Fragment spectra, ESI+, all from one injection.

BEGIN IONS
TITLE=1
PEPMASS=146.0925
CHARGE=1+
60.0561 24
86.0602 66 C4H8NO+
87.0440 85 C4H7O2+ from *CCCC(=O)O
104.0710 31 C4H10NO2+
104.9660 17
114.0913 17
128.0820 24 C5H10N3O+
146.0925 100 C5H12N3O2+ (precursor)
END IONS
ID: Putatively 4-guanidinobutanoic acid (C5H11N3O2, [M+H]+): N=C(N)NCCCC(=O)O. RT 7.5 min. Energy setting: 57.

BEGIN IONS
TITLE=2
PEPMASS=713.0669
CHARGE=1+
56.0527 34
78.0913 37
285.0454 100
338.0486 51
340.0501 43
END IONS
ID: Not annotated. RT 6.7 min. Energy setting: 57.

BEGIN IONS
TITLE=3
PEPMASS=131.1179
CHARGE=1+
56.0497 3 C3H6N+
58.0653 2 C3H8N+
68.0496 1
70.0652 9 C4H8N+
72.0809 1
84.0683 2
84.0808 5 C5H10N+
85.0760 1
87.0918 2
88.0757 16 C4H10NO+
98.0835 1
113.1072 3 C6H13N2+
129.1022 4
131.1179 100 C6H15N2O+ (precursor)
END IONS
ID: [M+H]+ of C6H14N2O. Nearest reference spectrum 1-Piperazineethanol, OCCN1CCNCC1; the fit is partial, so an isomer is as likely. RT 7.4 min. Energy setting: 57.

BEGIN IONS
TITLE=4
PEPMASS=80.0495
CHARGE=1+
53.0388 4 C4H5+
60.0269 2
63.0053 2
80.0495 100 C5H6N+ (precursor)
END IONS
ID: Ion formula C5H6N+; adduct and structure open. Estimated probability 1.00. RT 6.3 min. Energy setting: 57.

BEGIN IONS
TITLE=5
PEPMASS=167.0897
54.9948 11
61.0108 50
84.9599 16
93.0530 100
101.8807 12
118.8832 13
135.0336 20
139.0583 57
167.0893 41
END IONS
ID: No annotation. RT 7.9 min. Energy setting: 57.

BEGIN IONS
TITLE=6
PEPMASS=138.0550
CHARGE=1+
94.0650 24 C6H8N+
109.0524 12 C6H7NO+•
110.0599 24 C6H8NO+
138.0549 100 C7H8NO2+ (precursor)
END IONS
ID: Ion formula C7H8NO2+; adduct and structure open. Estimated probability 1.00. RT 7.4 min. Energy setting: 57.

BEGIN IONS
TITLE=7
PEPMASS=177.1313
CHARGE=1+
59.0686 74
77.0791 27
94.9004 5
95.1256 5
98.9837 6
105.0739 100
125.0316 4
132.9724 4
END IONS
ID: No confident match or formula. RT 6.8 min. Energy setting: 57.

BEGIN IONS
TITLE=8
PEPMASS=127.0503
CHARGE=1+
72.9159 6
81.0448 100 C4H5N2+
90.9839 5
114.0530 5
127.0499 15 C5H7N2O2+ (precursor)
END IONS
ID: Likely formula C5H6N2O2 ([M+H]+, ion C5H7N2O2+). Estimated probability 0.92. RT 7.9 min. Energy setting: 57.
Structure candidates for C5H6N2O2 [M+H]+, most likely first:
4-imidazoleacetic acid, O=C(O)Cc1cnc[nH]1 30%
1-Imidazoleacetic acid, O=C(O)Cn1ccnc1 13%
not listed 57%

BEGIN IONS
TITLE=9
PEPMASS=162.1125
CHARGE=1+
57.0338 3 C3H5O+
58.0653 6 C3H8N+
59.0731 2
60.0810 29 C3H10N+
85.0284 11 C4H5O2+
102.0914 9 C5H12NO+
103.0390 29 C4H7O3+
116.0706 2 C5H10NO2+
162.1124 100 C7H16NO3+ (precursor)
END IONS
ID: Ion formula C7H16NO3+; adduct and structure open. Class: Organonitrogen compounds. Estimated probability 1.00. RT 7.7 min. Energy setting: 57.

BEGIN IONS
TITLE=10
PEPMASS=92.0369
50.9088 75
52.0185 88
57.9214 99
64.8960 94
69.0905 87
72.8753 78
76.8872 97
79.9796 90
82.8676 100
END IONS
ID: Unassigned. RT 6.7 min. Energy setting: 57.

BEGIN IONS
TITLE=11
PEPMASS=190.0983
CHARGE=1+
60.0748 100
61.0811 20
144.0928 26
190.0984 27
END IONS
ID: No annotation. RT 7.8 min. Energy setting: 57.

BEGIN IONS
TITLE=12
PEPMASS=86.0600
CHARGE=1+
56.0497 9 C3H6N+
57.0575 4
58.0653 36 C3H8N+
61.9667 3
69.0698 3
86.0601 100 C4H8NO+ (precursor)
END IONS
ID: Ion formula C4H8NO+; adduct and structure open. Estimated probability 1.00. RT 6.5 min. Energy setting: 57.

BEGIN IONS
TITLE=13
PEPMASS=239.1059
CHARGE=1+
56.0498 2
60.9040 2
70.0653 8 C4H8N+
84.0808 4 C5H10N+
88.0705 2
88.0758 11 C4H10NO+
89.0597 2
97.0760 4 C5H9N2+
99.0918 4 C5H11N2+
112.0998 3
131.1181 14 C6H15N2O+
133.0849 2
143.1180 2 C7H15N2O+
152.0372 4 C4H10NO3S+
173.8423 1
239.1058 100 C8H19N2O4S+ (precursor)
END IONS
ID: Tentative: 4-(2-Hydroxyethyl)-1-piperazineethanesulfonic acid (C8H18N2O4S, [M+H]+), O=S(=O)([O-])CCN1CC[NH+](CCO)CC1, or a close isomer. RT 8.0 min. Energy setting: 57.

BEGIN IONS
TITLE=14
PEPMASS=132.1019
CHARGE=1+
70.0653 14 C4H8N+
71.0686 23
85.0844 15
86.0965 100 C5H12N+
88.0758 21 C4H10NO+
89.0735 12
89.0793 38
130.1061 15
END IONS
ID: Ion formula C6H14NO2+; adduct and structure open. Class: Carboxylic acids and derivatives. Estimated probability 1.00. RT 7.4 min. Energy setting: 57.

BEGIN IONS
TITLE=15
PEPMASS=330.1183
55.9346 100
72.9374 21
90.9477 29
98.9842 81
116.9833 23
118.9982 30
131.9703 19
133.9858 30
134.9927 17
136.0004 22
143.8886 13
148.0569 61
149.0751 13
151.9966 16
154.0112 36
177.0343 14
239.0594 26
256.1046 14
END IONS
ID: Not annotated. RT 8.1 min. Energy setting: 57.

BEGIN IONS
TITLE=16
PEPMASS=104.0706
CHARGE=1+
56.0497 100 C3H6N+
57.0336 9 C3H5O+
58.0653 16 C3H8N+
74.0599 10 C3H8NO+
98.0604 5
104.0706 9 C4H10NO2+ (precursor)
END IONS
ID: Ion formula C4H10NO2+; adduct and structure open. Estimated probability 1.00. RT 7.9 min. Energy setting: 57.

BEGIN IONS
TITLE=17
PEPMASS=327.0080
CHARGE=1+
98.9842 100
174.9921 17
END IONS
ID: Ion formula C9H19Cl3O4P+; adduct and structure open. Class: Organic phosphoric acids and derivatives. Estimated probability 0.96. RT 5.6 min. Energy setting: 57.
Structure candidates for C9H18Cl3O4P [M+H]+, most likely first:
Tris(1-chloro-2-propyl)phosphate, CC(CCl)OP(=O)(OC(C)CCl)OC(C)CCl 28%
Tris(2-chloropropyl) phosphate, CC(Cl)COP(=O)(OCC(C)Cl)OCC(C)Cl 12%
not listed 60%

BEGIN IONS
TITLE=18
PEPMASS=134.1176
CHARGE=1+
98.0966 100 C6H12N+
116.1071 36 C6H14NO+
134.1175 38 C6H16NO2+ (precursor)
END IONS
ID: Likely formula C6H15NO2 ([M+H]+, ion C6H16NO2+). Estimated probability 0.92. RT 5.8 min. Energy setting: 57.
Structure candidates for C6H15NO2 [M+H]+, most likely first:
Diisopropanolamine, CC(O)CNCC(C)O 30%
not listed 70%

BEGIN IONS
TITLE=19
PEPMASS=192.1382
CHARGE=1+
67.0546 7 C5H7+
83.9769 7
108.0444 9 C6H6NO+
153.9916 7
192.1384 100 C12H18NO+ (precursor)
END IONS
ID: Ion formula C12H18NO+; adduct and structure open. Estimated probability 0.96. RT 6.4 min. Energy setting: 57.

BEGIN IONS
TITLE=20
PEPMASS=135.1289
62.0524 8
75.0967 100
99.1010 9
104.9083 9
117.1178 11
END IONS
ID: No annotation. RT 5.7 min. Energy setting: 57.

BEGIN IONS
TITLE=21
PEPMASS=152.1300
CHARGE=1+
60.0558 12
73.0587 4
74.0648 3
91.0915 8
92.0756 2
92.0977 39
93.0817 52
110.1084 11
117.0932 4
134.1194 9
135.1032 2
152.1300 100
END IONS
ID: Unknown. RT 7.6 min. Energy setting: 57.

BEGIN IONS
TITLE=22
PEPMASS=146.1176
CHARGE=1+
54.0814 8
58.0652 13 C3H8N+
86.0965 100 C5H12N+
119.0361 8
146.1175 20 C7H16NO2+ (precursor)
END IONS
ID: Ion formula C7H16NO2+; adduct and structure open. Class: Carboxylic acids and derivatives. Estimated probability 1.00. RT 6.5 min. Energy setting: 57.

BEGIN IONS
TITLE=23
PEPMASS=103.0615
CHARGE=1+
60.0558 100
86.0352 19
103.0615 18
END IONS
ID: Likely formula C2H6N4O ([M+H]+, ion C2H7N4O+). Estimated probability 0.98. RT 5.8 min. Energy setting: 57.
Structure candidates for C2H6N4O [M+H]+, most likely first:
Guanylurea, NC(=O)N=C(N)N 11%
not listed 89%

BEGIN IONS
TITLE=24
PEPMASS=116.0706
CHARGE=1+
60.0557 10
70.0652 100 C4H8N+
72.0444 18 C3H6NO+
74.0965 16
98.0711 55
116.0707 84 C5H10NO2+ (precursor)
END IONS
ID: Likely formula C5H9NO2 ([M+H]+, ion C5H10NO2+). Class: Carboxylic acids and derivatives. Estimated probability 0.95. RT 6.2 min. Energy setting: 57.
Structure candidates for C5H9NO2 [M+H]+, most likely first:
Proline, O=C(O)C1CCCN1 41%
not listed 59%

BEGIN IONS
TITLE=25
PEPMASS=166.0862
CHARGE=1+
91.0543 7 C7H7+ benzyl/tropylium
103.0543 28 C8H7+
120.0807 100 C8H10N+ phenylalanine immonium
166.0860 10 C9H12NO2+ (precursor)
END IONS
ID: Phenylalanine, NC(Cc1ccccc1)C(=O)O; C9H11NO2, [M+H]+. No standard was run. Class: Carboxylic acids and derivatives. Estimated probability 0.95. RT 6.8 min. Energy setting: 57.
Structure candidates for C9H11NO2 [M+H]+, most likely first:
Phenylalanine, NC(Cc1ccccc1)C(=O)O 95%
not listed 5%

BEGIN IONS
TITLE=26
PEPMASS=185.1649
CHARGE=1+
53.0797 6
57.0699 7 C4H9+
58.0654 29 C3H8N+
81.0700 12 C6H9+
84.0809 8 C5H10N+
88.0218 7
105.0609 6
107.0612 9
112.0756 52 C6H10NO+
114.9567 7
116.9719 18
117.9796 13
121.0761 9
123.1166 53 C9H15+
149.0715 6
167.0817 11
168.1388 10 C10H18NO+
185.1647 100 C10H21N2O+ (precursor)
END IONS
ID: Ion formula C10H21N2O+; adduct and structure open. Estimated probability 0.95. RT 5.7 min. Energy setting: 57.

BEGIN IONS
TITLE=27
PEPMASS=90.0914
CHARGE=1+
55.0544 100 C4H7+
72.0807 18 C4H10N+
73.0648 75 C4H9O+
90.0913 23 C4H12NO+ (precursor)
END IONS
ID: Ion formula C4H12NO+; adduct and structure open. Estimated probability 1.00. RT 6.1 min. Energy setting: 57.
Structure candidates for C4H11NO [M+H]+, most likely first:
4-Amino-1-butanol, NCCCCO 12%
not listed 88%

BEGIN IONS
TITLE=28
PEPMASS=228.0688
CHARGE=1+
53.0388 30 C4H5+
67.0745 16
95.0490 66 C6H7O+
105.0451 22
109.1009 17 C8H13+
141.0000 100 C6H5O2S+
170.0261 90 C7H8NO2S+
174.9923 19
END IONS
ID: Likely formula C10H13NO3S ([M+H]+, ion C10H14NO3S+). Class: Benzene and substituted derivatives. Estimated probability 0.96. RT 8.0 min. Energy setting: 57.
Structure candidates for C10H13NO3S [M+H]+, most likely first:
N-(3-oxobutyl)benzenesulfonamide, CC(=O)CCNS(=O)(=O)c1ccccc1 24%
not listed 76%

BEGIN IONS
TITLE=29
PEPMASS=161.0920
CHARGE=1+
58.0650 16 C3H8N+
84.0446 39 C4H6NO+
102.0549 100 C4H8NO2+
104.9062 22
144.0661 19 C6H10NO3+
161.0928 38 C6H13N2O3+ (precursor)
END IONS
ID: Likely formula C6H12N2O3 ([M+H]+, ion C6H13N2O3+). Class: Carboxylic acids and derivatives. Estimated probability 0.91. RT 8.1 min. Energy setting: 57.
Structure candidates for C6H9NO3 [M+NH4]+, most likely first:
Methyl 2-acetamidoacrylate, C=C(NC(C)=O)C(=O)OC 11%
not listed 89%

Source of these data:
Instrument: Thermo Q Exactive HF hybrid Orbitrap
Run details: run type: blank
Dataset: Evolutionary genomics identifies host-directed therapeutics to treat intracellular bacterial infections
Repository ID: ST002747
